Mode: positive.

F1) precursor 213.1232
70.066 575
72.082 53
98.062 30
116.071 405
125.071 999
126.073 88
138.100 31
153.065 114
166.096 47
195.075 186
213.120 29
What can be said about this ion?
C10H17N2O3+; most likely C10H16N2O3 as [M+H]+. No structure assigned. Likely class: Carboxylic acids and derivatives. Estimated probability 0.99. Elutes at 0.4 min.
Peak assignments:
- 116.071 C5H10NO2+ loss of C5H7NO
- 125.071 C6H9N2O+ loss of C4H8O2
- 153.065 C7H9N2O2+ loss of C3H8O
Candidates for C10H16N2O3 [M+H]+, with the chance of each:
- Pro-Pro, O=C(O)C1CCCN1C(=O)C1CCCN1: 22%
- other: 78%

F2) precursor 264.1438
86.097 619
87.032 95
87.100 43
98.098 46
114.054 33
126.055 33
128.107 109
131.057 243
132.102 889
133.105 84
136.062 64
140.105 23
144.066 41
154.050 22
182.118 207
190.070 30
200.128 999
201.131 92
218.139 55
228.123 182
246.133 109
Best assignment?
C11H22NO6+; most likely C11H21NO6 as [M+H]+. No structure assigned. Likely class: Carboxylic acids and derivatives. Estimated probability 0.97. Elutes at 0.4 min.
Peak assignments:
- 86.097 C5H12N+
- 128.107 C7H14NO+
- 132.102 C6H14NO2+
- 144.066 C6H10NO3+
- 182.118 C10H16NO2+ loss of CH6O4
- 200.128 C10H18NO3+ loss of CH2O2 + H2O
- 218.139 C10H20NO4+ loss of CH2O2
- 228.123 C11H18NO4+ loss of 2 H2O
- 246.133 C11H20NO5+ loss of H2O
Candidates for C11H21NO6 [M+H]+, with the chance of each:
- CC(C)CC(NCC(=O)C(O)C(O)CO)C(=O)O: 19%
- CC(C)CC(NCC1(O)OCC(O)C1O)C(=O)O (in silico): 16%
- other: 65%

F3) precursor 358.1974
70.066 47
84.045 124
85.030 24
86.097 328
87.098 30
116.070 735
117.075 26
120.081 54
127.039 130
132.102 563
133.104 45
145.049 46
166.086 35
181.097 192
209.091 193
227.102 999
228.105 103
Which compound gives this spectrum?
C16H28N3O6+; most likely C16H27N3O6 as [M+H]+. No structure assigned. Likely class: Carboxylic acids and derivatives. Estimated probability 0.98. Elutes at 0.4 min.
Peak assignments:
- 84.045 C4H6NO+
- 86.097 C5H12N+
- 116.070 C5H10NO2+
- 120.081 C8H10N+
- 127.039 C6H7O3+
- 132.102 C6H14NO2+
- 145.049 C6H9O4+
- 181.097 C9H13N2O2+
- 209.091 C10H13N2O3+
- 227.102 C10H15N2O4+

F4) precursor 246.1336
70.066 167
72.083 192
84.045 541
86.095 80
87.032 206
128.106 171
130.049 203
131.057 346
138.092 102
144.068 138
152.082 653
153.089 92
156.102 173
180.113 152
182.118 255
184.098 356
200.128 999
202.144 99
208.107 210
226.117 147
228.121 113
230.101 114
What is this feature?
C11H20NO5+; most likely C11H19NO5 as [M+H]+. No structure assigned. Likely class: Carboxylic acids and derivatives. Estimated probability 0.93. Elutes at 0.4 min.
Peak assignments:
- 70.066 C4H8N+
- 84.045 C4H6NO+
- 128.106 C7H14NO+
- 130.049 C5H8NO3+
- 138.092 C8H12NO+
- 156.102 C8H14NO2+ loss of C3H6O3
- 182.118 C10H16NO2+ loss of CH2O2 + H2O
- 200.128 C10H18NO3+ loss of CH2O2
- 202.144 C10H20NO3+ loss of CO2
Candidates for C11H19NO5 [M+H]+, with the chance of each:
- CC(C)CC(C(=O)O)N1CC(O)CC1C(=O)O: 22%
- other: 78%

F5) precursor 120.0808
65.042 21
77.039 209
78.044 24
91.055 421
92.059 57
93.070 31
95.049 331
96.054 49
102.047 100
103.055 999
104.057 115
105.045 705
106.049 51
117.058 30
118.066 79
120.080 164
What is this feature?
Composition C8H10N+; not identified further. Estimated probability 1.00. Elutes at 0.4 min.
Peak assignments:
- 77.039 C6H5+ loss of C2H5N
- 91.055 C7H7+ loss of CH3N
- 103.055 C8H7+ loss of NH3
- 120.080 precursor

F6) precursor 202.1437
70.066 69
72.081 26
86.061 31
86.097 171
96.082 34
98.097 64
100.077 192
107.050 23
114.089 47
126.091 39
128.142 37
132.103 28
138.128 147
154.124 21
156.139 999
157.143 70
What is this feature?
C10H20NO3+; most likely C10H19NO3 as [M+H]+. No structure assigned. Likely class: Carboxylic acids and derivatives. Estimated probability 0.96. Elutes at 0.5 min.
Peak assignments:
- 70.066 C4H8N+
- 86.097 C5H12N+
- 98.097 C6H12N+
- 138.128 C9H16N+ loss of CH2O2 + H2O
- 156.139 C9H18NO+ loss of CH2O2
Candidates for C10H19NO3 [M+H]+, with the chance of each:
- CC(=O)C(C)NC(CC(C)C)C(=O)O (in silico): 8%
- CCC(C)C(NC(C)C(C)=O)C(=O)O (in silico): 7%
- other: 85%

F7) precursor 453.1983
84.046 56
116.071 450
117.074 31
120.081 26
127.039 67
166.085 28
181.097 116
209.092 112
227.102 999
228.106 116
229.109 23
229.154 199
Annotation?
Composition C20H29N4O8+; not identified further. Estimated probability 0.93. Elutes at 0.6 min.
Peak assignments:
- 116.071 C5H10NO2+
- 127.039 C6H7O3+
- 181.097 C9H13N2O2+
- 209.092 C10H13N2O3+
- 227.102 C10H15N2O4+
- 229.154 C11H21N2O3+

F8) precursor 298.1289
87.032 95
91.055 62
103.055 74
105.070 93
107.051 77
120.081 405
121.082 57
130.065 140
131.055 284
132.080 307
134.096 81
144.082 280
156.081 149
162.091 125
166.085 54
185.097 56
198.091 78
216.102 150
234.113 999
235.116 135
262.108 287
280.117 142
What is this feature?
C14H20NO6+; most likely C14H19NO6 as [M+H]+. No structure assigned. Likely class: Carboxylic acids and derivatives. Estimated probability 0.98. Elutes at 0.6 min.
Peak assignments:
- 91.055 C7H7+
- 103.055 C8H7+
- 105.070 C8H9+
- 120.081 C8H10N+
- 130.065 C9H8N+
- 132.080 C9H10N+
- 134.096 C9H12N+
- 156.081 C11H10N+
- 162.091 C10H12NO+
- 198.091 C13H12NO+
- 216.102 C13H14NO2+ loss of CH6O4
- 234.113 C13H16NO3+ loss of CH2O2 + H2O
- 262.108 C14H16NO4+ loss of 2 H2O
- 280.117 C14H18NO5+ loss of H2O
Candidates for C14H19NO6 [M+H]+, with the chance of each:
- O=C(O)C(Cc1ccccc1)NCC1(O)OCC(O)C1O: 28%
- O=CC(NC(Cc1ccccc1)C(=O)O)C(O)C(O)CO (in silico): 5%
- O=C(O)C(Cc1ccccc1)N=CC(O)C(O)C(O)CO (in silico): 3%
- other: 64%

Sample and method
Source given for the study: food metagenome
Acquired on: maXis
Material: Salad_dressing_NFS_for_salads
Method: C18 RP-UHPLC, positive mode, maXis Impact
Extract: ethanol
Dataset: GFOP - Food - Plate8 normalLQ
